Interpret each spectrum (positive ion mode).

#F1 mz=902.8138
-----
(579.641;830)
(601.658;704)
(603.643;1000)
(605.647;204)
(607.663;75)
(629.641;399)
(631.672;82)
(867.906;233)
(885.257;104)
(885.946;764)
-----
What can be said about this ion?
The ion is C57H108NO6+. Confidence 0.94. RT 4283 s.
Fragment ions: 579.641: C40H83O+ | 603.643: C42H83O+ | 631.672: C44H87O+

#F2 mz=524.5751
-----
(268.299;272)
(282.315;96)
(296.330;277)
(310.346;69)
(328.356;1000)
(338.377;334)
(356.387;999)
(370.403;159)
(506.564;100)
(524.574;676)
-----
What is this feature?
The ion is C35H74NO+. Class: Organonitrogen compounds. Confidence 0.98. RT 4317 s.
Fragment ions: 268.299: C18H38N+ | 282.315: C19H40N+ | 296.330: C20H42N+ | 310.346: C21H44N+ | 328.356: C21H46NO+ | 338.377: C23H48N+ | 356.387: C23H50NO+ | 370.403: C24H52NO+ | 506.564: C35H72N+ loss of H2O | 524.574: C35H74NO+ precursor

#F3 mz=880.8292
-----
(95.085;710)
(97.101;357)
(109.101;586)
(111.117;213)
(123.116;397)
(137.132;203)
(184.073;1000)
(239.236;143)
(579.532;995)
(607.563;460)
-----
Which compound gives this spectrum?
[M+NH4]+ of TG 52:0, C55H106O6 (rule-based lipid annotation). Sum composition; the individual chains are not resolved. RT 4356 s.
Fragment ions: 95.085: C7H11+ | 97.101: C7H13+ | 109.101: C8H13+ | 111.117: C8H15+ | 123.116: C9H15+ | 137.132: C10H17+ | 239.236: C16H31O+ | 579.532: C37H71O4+ | 607.563: C39H75O4+

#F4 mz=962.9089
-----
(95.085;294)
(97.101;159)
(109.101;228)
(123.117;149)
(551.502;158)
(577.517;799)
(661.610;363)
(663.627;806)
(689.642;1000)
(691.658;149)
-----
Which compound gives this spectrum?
[M+NH4]+ of TG 58:1, C61H116O6 (rule-based lipid annotation). Sum composition; the individual chains are not resolved. RT 4402 s.
Fragment ions: 95.085: C7H11+ | 97.101: C7H13+ | 109.101: C8H13+ | 123.117: C9H15+ | 551.502: C35H67O4+ | 577.517: C37H69O4+ | 661.610: C43H81O4+ | 663.627: C43H83O4+ | 689.642: C45H85O4+ | 691.658: C45H87O4+

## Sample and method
Source: Homo sapiens
Acquired on: LTQ Orbitrap Velos
Material: primary lung fibroblasts
Method: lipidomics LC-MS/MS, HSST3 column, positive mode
Treatment: icMERS-CoV infection
Time: 48 h
Title: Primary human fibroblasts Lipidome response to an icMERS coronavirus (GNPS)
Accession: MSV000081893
